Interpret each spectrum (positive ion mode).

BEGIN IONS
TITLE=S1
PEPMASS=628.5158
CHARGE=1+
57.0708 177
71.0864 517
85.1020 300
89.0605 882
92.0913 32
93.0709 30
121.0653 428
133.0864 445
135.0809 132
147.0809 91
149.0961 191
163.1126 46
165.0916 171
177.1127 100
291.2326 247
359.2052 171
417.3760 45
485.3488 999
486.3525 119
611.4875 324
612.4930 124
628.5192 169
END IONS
Peaks explained: 485.3488 C27H49O7+, 121.0653 C8H9O+, 85.1020 C6H13+, 71.0864 C5H11+. C36H70NO7+; most likely C36H66O7 as [M+NH4]+. No structure assigned. Confidence 0.99. Observed at 263 s.
Possible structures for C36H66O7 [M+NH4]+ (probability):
  CCCCCCCCCOCCOCCOCCOCCOCCOCCOc1ccc(CCCCCCCCC)cc1 (in silico) 0.09
  CCCCCCCCCCCCCCCCCCc1ccc(OCCOCCOCCOCCOCCOCCO)cc1 0.07
  not listed 0.84

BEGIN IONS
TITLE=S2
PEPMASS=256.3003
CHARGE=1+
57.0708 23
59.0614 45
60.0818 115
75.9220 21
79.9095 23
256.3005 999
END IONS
Peaks explained: 60.0818 C3H10N+, 57.0708 C4H9+. The ion is C17H38N+. Confidence 1.00. Observed at 272 s.

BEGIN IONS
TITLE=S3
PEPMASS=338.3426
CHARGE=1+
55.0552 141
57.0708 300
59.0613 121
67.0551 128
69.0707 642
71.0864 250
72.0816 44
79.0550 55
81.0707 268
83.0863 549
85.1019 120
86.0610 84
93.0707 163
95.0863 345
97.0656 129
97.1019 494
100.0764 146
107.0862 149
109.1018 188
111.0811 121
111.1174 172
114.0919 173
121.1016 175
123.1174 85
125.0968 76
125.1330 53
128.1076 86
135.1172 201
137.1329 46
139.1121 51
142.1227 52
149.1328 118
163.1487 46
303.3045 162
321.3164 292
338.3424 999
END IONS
Peaks explained: 83.0863 C6H11+, 69.0707 C5H9+. The ion is C22H44NO+. Class: Fatty Acyls. May be an in-source fragment. Confidence 1.00. Observed at 274 s.

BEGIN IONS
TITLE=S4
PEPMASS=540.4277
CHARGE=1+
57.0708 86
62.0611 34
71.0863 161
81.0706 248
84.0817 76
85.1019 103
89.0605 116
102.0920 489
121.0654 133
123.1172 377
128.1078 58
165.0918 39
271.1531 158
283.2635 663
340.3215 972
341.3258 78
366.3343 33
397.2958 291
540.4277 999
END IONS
Peaks explained: 397.2958 C23H41O5+, 340.3215 C21H42NO2+, 283.2635 C18H35O2+, 123.1172 C9H15+, 102.0920 C5H12NO+, 81.0706 C6H9+. C31H58NO6+; most likely C31H57NO6 as [M+H]+. No structure assigned. Confidence 0.92. Observed at 274 s.
Possible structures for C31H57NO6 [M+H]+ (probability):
  CCCCCCCCCCCCCCCC(=O)OCCN1C(C)(C)CC(OC(=O)CCC(=O)O)CC1(C)C (in silico) 0.23
  not listed 0.77

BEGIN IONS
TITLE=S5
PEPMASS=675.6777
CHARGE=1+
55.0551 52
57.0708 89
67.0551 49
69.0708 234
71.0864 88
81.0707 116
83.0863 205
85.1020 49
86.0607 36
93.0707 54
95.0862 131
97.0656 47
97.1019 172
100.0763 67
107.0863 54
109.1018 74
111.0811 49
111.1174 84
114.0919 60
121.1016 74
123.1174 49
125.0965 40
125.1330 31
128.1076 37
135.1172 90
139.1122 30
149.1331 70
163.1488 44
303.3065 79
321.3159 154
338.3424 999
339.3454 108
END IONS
Fragments: 338.3424 C22H44NO+, 83.0863 C6H11+, 69.0708 C5H9+. The ion is C44H87N2O2+. Class: Fatty Acyls. Confidence 0.99. Observed at 275 s.

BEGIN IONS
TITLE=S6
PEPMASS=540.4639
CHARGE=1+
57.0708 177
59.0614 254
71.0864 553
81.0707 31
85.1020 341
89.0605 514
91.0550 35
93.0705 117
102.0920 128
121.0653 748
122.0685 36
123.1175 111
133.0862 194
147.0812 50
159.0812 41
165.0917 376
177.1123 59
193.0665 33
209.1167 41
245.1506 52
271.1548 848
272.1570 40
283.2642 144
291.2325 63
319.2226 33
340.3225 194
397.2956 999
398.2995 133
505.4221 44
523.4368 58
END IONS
C32H62NO5+; most likely C32H58O5 as [M+NH4]+. No structure assigned. Confidence 0.99. Observed at 283 s.

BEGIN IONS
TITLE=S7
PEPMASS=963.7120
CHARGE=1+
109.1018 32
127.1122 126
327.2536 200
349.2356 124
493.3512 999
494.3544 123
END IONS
Main product ions: 349.2356 C19H34NaO4+, 127.1122 C8H15O+. The ion is C54H100NaO12+. Confidence 0.99. Observed at 292 s.

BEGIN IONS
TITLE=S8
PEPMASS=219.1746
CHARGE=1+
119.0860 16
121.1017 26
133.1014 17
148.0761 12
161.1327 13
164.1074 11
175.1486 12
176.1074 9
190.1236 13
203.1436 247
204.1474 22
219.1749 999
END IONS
Fragment formulas: 203.1436 C14H19O+, 133.1014 C10H13+, 121.1017 C9H13+. The ion is C15H23O+. Confidence 1.00. Observed at 292 s.

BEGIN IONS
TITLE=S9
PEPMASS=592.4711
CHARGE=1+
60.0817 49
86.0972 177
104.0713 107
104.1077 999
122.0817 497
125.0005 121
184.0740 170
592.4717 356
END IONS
Assigned ions: 184.0740 C5H15NO4P+, 125.0005 C2H6O4P+, 122.0817 C4H12NO3+, 104.1077 C5H14NO+, 104.0713 C4H10NO2+, 86.0972 C5H12N+. Lipid LPC O-24:1 (C32H66NO6P, [M+H]+); chains and positions are not fixed. Confidence 0.92. Observed at 299 s.

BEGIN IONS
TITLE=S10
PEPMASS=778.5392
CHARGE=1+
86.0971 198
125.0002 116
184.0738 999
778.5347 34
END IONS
Peaks explained: 184.0738 C5H15NO4P+, 86.0971 C5H12N+. phosphatidylcholine; PC 36:6; C44H76NO8P; [M+H]+. Observed at 347 s.

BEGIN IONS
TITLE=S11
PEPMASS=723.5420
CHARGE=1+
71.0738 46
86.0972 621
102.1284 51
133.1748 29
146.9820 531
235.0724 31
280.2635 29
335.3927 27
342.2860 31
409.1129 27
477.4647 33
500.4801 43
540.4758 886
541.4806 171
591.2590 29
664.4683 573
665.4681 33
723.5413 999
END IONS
Peaks explained: 664.4683 C36H68NNaO6P+, 540.4758 C34H63NNaO2+, 86.0972 C5H12N+. Lipid SM 34:2;O2 (C39H77N2O6P, [M+Na]+); chains and positions are not fixed. Confidence 0.96. Observed at 363 s.

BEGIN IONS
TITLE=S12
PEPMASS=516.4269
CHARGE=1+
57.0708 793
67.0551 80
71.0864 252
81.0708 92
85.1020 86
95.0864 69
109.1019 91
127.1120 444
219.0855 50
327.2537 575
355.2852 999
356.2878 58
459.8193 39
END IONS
Assigned ions: 355.2852 C21H39O4+, 327.2537 C19H35O4+, 57.0708 C4H9+. The ion is C29H58NO6+. Confidence 1.00. Observed at 366 s.

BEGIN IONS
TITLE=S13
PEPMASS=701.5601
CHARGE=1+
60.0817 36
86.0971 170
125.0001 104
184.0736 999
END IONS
Main product ions: 184.0736 C5H15NO4P+, 86.0971 C5H12N+. Level 3: SM 34:2;O2 | C39H77N2O6P | [M+H]+. Observed at 367 s.

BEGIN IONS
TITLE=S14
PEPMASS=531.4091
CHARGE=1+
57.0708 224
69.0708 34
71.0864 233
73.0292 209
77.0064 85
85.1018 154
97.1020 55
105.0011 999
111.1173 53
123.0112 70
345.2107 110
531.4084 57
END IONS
Main product ions: 345.2107 C18H33O4S+, 105.0011 C3H5O2S+, 85.1018 C6H13+, 77.0064 C2H5OS+, 73.0292 C3H5O2+, 71.0864 C5H11+. Level 3: C30H58O5S | [M+H]+ | CCCCCCCCCCCCOC(=O)CCSCCC(=O)OCCCCCCC(O)CCCCC or isomer Branching and double-bond position are not determined by this spectrum. Observed at 373 s.

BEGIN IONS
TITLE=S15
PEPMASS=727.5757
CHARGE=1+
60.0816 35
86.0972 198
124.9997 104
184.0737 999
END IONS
Peaks explained: 184.0737 C5H15NO4P+, 86.0972 C5H12N+. [M+H]+ of SM 36:3;O2, C41H79N2O6P (rule-based lipid annotation). Observed at 377 s.

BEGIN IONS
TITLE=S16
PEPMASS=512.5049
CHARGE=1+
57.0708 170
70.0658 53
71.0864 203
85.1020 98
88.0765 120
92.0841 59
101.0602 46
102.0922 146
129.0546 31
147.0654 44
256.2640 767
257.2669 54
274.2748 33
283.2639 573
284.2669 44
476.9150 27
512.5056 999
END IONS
Peaks explained: 283.2639 C18H35O2+, 256.2640 C16H34NO+, 71.0864 C5H11+. The ion is C32H66NO3+. Confidence 0.99. Observed at 384 s.

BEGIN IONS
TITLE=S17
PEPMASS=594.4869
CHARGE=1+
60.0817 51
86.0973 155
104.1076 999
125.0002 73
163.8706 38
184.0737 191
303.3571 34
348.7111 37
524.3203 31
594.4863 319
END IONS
Main product ions: 184.0737 C5H15NO4P+, 125.0002 C2H6O4P+, 104.1076 C5H14NO+, 86.0973 C5H12N+. C32H69NO6P+; most likely C32H68NO6P as [M+H]+. No structure assigned. Confidence 0.93. Observed at 385 s.

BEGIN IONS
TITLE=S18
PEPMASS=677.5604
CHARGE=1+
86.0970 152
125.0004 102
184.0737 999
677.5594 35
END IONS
Assigned ions: 184.0737 C5H15NO4P+, 125.0004 C2H6O4P+, 86.0970 C5H12N+. Fragments are those of a sphingomyelin. Mass fits SM 32:0;O2, C37H77N2O6P, as [M+H]+. Sum composition; the individual chains are not resolved. Observed at 386 s.

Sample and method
Organism or sample type: Homo sapiens
Study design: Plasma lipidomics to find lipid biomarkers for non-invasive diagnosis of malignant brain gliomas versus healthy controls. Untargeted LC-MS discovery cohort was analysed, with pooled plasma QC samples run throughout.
This injection: extract: chloroform/methanol (2:1); material: plasma; method: positive mode (ESI+)
Data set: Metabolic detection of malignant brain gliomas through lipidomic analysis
